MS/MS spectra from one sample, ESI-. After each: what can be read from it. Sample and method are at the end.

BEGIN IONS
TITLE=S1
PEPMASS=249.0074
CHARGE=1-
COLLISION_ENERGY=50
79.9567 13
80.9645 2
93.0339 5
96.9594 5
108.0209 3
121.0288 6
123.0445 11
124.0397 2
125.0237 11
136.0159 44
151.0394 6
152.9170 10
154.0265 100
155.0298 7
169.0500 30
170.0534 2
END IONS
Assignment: Likely formula C8H10O7S ([M-H]-, ion C8H9O7S-). Class: Organic sulfuric acids and derivatives.
Peak formulas, by exact mass: 93.0339 C6H5O-; 96.9594 HO4S-; 121.0288 C7H5O2-; 123.0445 C7H7O2-; 125.0237 C6H5O3-; 136.0159 C7H4O3-•; 151.0394 C8H7O3- (H2O4S lost); 154.0265 C7H6O4-•; 169.0500 C8H9O4- (SO3 lost)
Chance of each structure for C8H10O7S [M-H]-: COc1cc(CO)cc(O)c1OS(=O)(=O)O (in silico) 0.07; COc1cc(CO)cc(OS(=O)(=O)O)c1O (in silico) 0.07; none of these 0.86

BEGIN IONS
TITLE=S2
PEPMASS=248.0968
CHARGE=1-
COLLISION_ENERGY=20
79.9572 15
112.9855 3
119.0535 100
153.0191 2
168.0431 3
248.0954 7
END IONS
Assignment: Likely formula C10H19NO4S ([M-H]-, ion C10H18NO4S-). Class: Carboxylic acids and derivatives.
Peak formulas, by exact mass: 119.0535 C5H11OS-; 248.0954 C10H18NO4S- (precursor)
Chance of each structure for C10H19NO4S [M-H]-: N-acetylfelinine*, CC(=O)NC(CSC(C)(C)CCO)C(=O)O 0.18; 2-acetamido-3-(5-hydroxypentylsulfanyl)propanoic acid, CC(=O)NC(CSCCCCCO)C(=O)O (in silico) 0.07; none of these 0.75

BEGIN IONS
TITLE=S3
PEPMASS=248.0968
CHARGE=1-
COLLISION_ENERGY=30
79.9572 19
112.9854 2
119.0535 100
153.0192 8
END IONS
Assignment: Likely formula C10H19NO4S ([M-H]-, ion C10H18NO4S-). Class: Carboxylic acids and derivatives.
Peak formulas, by exact mass: 119.0535 C5H11OS-
Chance of each structure for C10H19NO4S [M-H]-: N-acetylfelinine*, CC(=O)NC(CSC(C)(C)CCO)C(=O)O 0.18; 2-acetamido-3-(5-hydroxypentylsulfanyl)propanoic acid, CC(=O)NC(CSCCCCCO)C(=O)O (in silico) 0.07; none of these 0.75

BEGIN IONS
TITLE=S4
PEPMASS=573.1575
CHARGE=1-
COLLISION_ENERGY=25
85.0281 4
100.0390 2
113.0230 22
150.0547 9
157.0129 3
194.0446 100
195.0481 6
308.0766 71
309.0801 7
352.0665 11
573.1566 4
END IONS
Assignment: Likely formula C23H30N2O15 ([M-H]-, ion C23H29N2O15-).
Peak formulas, by exact mass: 194.0446 C9H8NO4-; 308.0766 C14H14NO7-; 352.0665 C15H14NO9-; 573.1566 C23H29N2O15- (precursor)

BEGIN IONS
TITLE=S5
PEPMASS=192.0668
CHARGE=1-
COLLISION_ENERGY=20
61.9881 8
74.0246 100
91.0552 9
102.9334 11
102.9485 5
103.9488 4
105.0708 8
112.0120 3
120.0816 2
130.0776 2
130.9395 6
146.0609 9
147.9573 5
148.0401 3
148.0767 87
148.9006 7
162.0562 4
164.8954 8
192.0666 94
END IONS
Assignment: Ion formula C10H10NO3-; adduct and structure open.
Peak formulas, by exact mass: 74.0246 C2H4NO2-; 91.0552 C7H7-; 105.0708 C8H9- (C2HNO3 lost); 146.0609 C9H8NO- (CH2O2 lost); 148.0767 C9H10NO- (CO2 lost); 192.0666 C10H10NO3- (precursor)

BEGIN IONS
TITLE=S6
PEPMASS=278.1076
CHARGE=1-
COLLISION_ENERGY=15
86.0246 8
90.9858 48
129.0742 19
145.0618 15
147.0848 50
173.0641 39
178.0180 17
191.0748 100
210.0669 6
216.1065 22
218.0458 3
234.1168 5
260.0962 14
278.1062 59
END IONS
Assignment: Likely formula C11H21NO5S ([M-H]-, ion C11H20NO5S-). Class: Carboxylic acids and derivatives.
Peak formulas, by exact mass: 86.0246 C3H4NO2-; 90.9858 C2H3O2S-; 129.0742 C7H13S-; 147.0848 C7H15OS-; 173.0641 C8H13O2S-; 178.0180 C5H8NO4S-; 191.0748 C8H15O3S- (C3H5NO2 lost); 216.1065 C10H18NO2S- (CH2O3 lost); 234.1168 C10H20NO3S- (CO2 lost); 260.0962 C11H18NO4S- (H2O lost); 278.1062 C11H20NO5S- (precursor)
Chance of each structure for C11H21NO5S [M-H]-: CCCCCC(O)C(SCC(N)C(=O)O)C(=O)O (in silico) 0.18; none of these 0.82

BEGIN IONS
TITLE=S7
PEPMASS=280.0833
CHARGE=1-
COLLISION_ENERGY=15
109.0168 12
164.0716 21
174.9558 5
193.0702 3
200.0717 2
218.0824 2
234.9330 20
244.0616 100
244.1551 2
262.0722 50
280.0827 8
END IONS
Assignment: Likely formula C13H15NO6 ([M-H]-, ion C13H14NO6-).
Peak formulas, by exact mass: 109.0168 C5H3NO2-•; 164.0716 C9H10NO2-; 244.0616 C13H10NO4- (2 H2O lost); 262.0722 C13H12NO5- (H2O lost); 280.0827 C13H14NO6- (precursor)
Chance of each structure for C13H15NO6 [M-H]-: O=C(O)CC(O)C(=O)NC(Cc1ccccc1)C(=O)O (in silico) 0.11; O=C(CC(O)C(=O)O)NC(Cc1ccccc1)C(=O)O (in silico) 0.06; none of these 0.83

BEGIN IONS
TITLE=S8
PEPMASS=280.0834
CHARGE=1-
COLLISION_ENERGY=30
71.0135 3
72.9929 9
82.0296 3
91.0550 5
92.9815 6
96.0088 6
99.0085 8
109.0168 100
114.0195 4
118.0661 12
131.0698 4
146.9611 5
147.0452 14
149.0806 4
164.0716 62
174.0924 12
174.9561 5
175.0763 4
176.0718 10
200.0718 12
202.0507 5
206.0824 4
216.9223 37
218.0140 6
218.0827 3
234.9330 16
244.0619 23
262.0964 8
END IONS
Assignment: Likely formula C13H15NO6 ([M-H]-, ion C13H14NO6-). Class: Carboxylic acids and derivatives.
Peak formulas, by exact mass: 72.9929 C2HO3-; 91.0550 C7H7-; 96.0088 C4H2NO2-; 99.0085 C4H3O3-; 109.0168 C5H3NO2-•; 114.0195 C4H4NO3-; 118.0661 C8H8N-; 147.0452 C9H7O2-; 164.0716 C9H10NO2-; 174.0924 C11H12NO-; 176.0718 C10H10NO2-; 200.0718 C12H10NO2- (CH4O4 lost); 202.0507 C11H8NO3- (C2H6O3 lost); 206.0824 C11H12NO3- (C2H2O3 lost); 244.0619 C13H10NO4- (2 H2O lost)
Chance of each structure for C13H15NO6 [M-H]-: O=C(O)CC(O)C(=O)NC(Cc1ccccc1)C(=O)O (in silico) 0.12; O=C(CC(O)C(=O)O)NC(Cc1ccccc1)C(=O)O (in silico) 0.07; none of these 0.81

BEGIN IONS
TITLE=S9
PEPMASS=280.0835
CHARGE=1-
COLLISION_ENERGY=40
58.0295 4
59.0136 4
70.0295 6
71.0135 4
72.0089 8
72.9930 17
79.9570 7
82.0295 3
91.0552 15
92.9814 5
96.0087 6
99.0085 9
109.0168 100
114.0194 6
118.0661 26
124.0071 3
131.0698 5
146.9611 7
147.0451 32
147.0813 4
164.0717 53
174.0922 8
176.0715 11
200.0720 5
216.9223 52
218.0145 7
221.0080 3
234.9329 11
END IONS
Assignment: Likely formula C13H15NO6 ([M-H]-, ion C13H14NO6-). Class: Carboxylic acids and derivatives.
Peak formulas, by exact mass: 70.0295 C3H4NO-; 72.0089 C2H2NO2-; 72.9930 C2HO3-; 91.0552 C7H7-; 96.0087 C4H2NO2-; 99.0085 C4H3O3-; 109.0168 C5H3NO2-•; 114.0194 C4H4NO3-; 118.0661 C8H8N-; 147.0451 C9H7O2-; 147.0813 C10H11O-; 164.0717 C9H10NO2-; 174.0922 C11H12NO-; 176.0715 C10H10NO2-; 200.0720 C12H10NO2- (CH4O4 lost)
Chance of each structure for C13H15NO6 [M-H]-: O=C(O)CC(O)C(=O)NC(Cc1ccccc1)C(=O)O (in silico) 0.10; none of these 0.90

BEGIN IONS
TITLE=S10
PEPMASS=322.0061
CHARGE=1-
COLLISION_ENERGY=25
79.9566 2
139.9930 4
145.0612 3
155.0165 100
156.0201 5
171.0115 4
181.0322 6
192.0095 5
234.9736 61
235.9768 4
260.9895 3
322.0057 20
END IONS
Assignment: Likely formula C10H13NO7S2 ([M-H]-, ion C10H12NO7S2-).
Peak formulas, by exact mass: 155.0165 C7H7O2S-; 181.0322 C9H9O2S-; 234.9736 C7H7O5S2- (C3H5NO2 lost); 322.0057 C10H12NO7S2- (precursor)

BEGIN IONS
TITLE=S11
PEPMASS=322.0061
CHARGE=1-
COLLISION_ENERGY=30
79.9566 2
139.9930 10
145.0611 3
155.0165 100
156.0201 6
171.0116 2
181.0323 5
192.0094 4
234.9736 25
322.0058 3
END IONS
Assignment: Likely formula C10H13NO7S2 ([M-H]-, ion C10H12NO7S2-).
Peak formulas, by exact mass: 155.0165 C7H7O2S-; 181.0323 C9H9O2S-; 234.9736 C7H7O5S2- (C3H5NO2 lost); 322.0058 C10H12NO7S2- (precursor)

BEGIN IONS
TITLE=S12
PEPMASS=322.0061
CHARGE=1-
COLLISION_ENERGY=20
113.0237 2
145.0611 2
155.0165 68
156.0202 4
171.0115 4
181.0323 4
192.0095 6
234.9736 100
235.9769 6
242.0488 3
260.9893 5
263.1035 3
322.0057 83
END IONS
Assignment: Likely formula C10H13NO7S2 ([M-H]-, ion C10H12NO7S2-).
Peak formulas, by exact mass: 155.0165 C7H7O2S-; 234.9736 C7H7O5S2- (C3H5NO2 lost); 260.9893 C9H9O5S2- (CH3NO2 lost); 322.0057 C10H12NO7S2- (precursor)

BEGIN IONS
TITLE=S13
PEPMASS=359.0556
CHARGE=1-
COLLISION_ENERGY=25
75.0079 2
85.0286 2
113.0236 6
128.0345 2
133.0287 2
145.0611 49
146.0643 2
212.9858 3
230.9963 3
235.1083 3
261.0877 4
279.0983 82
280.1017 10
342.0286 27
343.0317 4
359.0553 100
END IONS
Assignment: Likely formula C13H16N2O8S ([M-H]-, ion C13H15N2O8S-).
Peak formulas, by exact mass: 113.0236 C5H5O3-; 145.0611 C5H9N2O3-; 261.0877 C13H13N2O4- (H2O4S lost); 279.0983 C13H15N2O5- (SO3 lost); 342.0286 C13H12NO8S- (NH3 lost); 359.0553 C13H15N2O8S- (precursor)
Chance of each structure for C13H16N2O8S [M-H]-: NC(=O)CCC(NC(=O)Cc1ccc(OS(=O)(=O)O)cc1)C(=O)O (in silico) 0.16; NC(=O)CCC(NC(=O)Cc1cccc(OS(=O)(=O)O)c1)C(=O)O (in silico) 0.04; none of these 0.80

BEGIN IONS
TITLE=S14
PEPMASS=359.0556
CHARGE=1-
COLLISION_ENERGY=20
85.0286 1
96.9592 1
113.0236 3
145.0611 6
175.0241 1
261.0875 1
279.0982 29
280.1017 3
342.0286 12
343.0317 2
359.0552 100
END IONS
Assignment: Likely formula C13H16N2O8S ([M-H]-, ion C13H15N2O8S-). Class: Carboxylic acids and derivatives.
Peak formulas, by exact mass: 113.0236 C5H5O3-; 145.0611 C5H9N2O3-; 279.0982 C13H15N2O5- (SO3 lost); 342.0286 C13H12NO8S- (NH3 lost); 359.0552 C13H15N2O8S- (precursor)
Chance of each structure for C13H16N2O8S [M-H]-: NC(=O)CCC(NC(=O)Cc1ccc(OS(=O)(=O)O)cc1)C(=O)O (in silico) 0.07; NC(=O)CCC(NC(=O)Cc1cccc(OS(=O)(=O)O)c1)C(=O)O (in silico) 0.06; none of these 0.87

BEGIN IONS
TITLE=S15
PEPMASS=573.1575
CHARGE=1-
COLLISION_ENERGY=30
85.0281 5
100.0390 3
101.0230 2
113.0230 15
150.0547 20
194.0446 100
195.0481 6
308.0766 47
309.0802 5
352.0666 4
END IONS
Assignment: Likely formula C23H30N2O15 ([M-H]-, ion C23H29N2O15-).
Peak formulas, by exact mass: 194.0446 C9H8NO4-; 308.0766 C14H14NO7-

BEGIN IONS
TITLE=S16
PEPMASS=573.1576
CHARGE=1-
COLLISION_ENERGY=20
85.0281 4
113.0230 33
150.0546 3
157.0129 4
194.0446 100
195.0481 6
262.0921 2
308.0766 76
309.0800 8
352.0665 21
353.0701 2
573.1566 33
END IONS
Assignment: Likely formula C23H30N2O15 ([M-H]-, ion C23H29N2O15-).
Peak formulas, by exact mass: 194.0446 C9H8NO4-; 308.0766 C14H14NO7-; 352.0665 C15H14NO9-; 573.1566 C23H29N2O15- (precursor)

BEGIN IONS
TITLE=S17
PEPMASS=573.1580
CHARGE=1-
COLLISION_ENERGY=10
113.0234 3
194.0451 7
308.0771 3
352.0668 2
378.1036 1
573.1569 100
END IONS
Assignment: Likely formula C23H30N2O15 ([M-H]-, ion C23H29N2O15-).
Peak formulas, by exact mass: 113.0234 C5H5O3-; 194.0451 C9H8NO4-; 308.0771 C14H14NO7-; 352.0668 C15H14NO9-; 378.1036 C14H20NO11-; 573.1569 C23H29N2O15- (precursor)

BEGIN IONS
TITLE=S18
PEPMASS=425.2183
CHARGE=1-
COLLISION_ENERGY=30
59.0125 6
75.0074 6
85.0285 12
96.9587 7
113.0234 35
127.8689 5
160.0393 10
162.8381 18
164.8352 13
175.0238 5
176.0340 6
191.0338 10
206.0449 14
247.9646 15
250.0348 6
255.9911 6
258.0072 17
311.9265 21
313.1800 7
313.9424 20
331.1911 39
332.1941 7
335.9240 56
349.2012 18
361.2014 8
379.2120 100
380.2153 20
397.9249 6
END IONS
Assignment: Ion formula C22H33O8-; adduct and structure open.
Peak formulas, by exact mass: 85.0285 C4H5O2-; 113.0234 C5H5O3-; 175.0238 C6H7O6-; 191.0338 C10H7O4-; 313.1800 C20H25O3-; 331.1911 C20H27O4- (C2H6O4 lost); 349.2012 C20H29O5- (C2H4O3 lost); 361.2014 C21H29O5- (CH2O2 + H2O lost); 379.2120 C21H31O6- (CH2O2 lost)

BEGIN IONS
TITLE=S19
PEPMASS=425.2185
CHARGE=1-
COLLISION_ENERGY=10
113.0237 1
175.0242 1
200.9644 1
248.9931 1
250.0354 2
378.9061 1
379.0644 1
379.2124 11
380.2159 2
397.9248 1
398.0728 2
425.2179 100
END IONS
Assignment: Ion formula C22H33O8-; adduct and structure open.
Peak formulas, by exact mass: 113.0237 C5H5O3-; 175.0242 C6H7O6-; 379.2124 C21H31O6- (CH2O2 lost); 425.2179 C22H33O8- (precursor)

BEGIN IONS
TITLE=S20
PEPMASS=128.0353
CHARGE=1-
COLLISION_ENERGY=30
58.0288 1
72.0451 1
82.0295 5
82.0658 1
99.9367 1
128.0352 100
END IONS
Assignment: Ion formula C5H6NO3-; adduct and structure open.
Peak formulas, by exact mass: 58.0288 C2H4NO- (C3H2O2 lost); 72.0451 C3H6NO- (C2O2 lost); 82.0295 C4H4NO- (CH2O2 lost); 128.0352 C5H6NO3- (precursor)

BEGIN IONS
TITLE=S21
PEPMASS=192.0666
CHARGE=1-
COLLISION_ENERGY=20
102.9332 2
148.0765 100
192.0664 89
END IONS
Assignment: Ion formula C10H10NO3-; adduct and structure open.
Peak formulas, by exact mass: 148.0765 C9H10NO- (CO2 lost); 192.0664 C10H10NO3- (precursor)

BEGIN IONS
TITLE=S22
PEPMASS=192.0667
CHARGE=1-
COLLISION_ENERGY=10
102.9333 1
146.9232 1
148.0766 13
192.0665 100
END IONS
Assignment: Ion formula C10H10NO3-; adduct and structure open.
Peak formulas, by exact mass: 148.0766 C9H10NO- (CO2 lost); 192.0665 C10H10NO3- (precursor)

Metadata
Study organism: Homo sapiens
Data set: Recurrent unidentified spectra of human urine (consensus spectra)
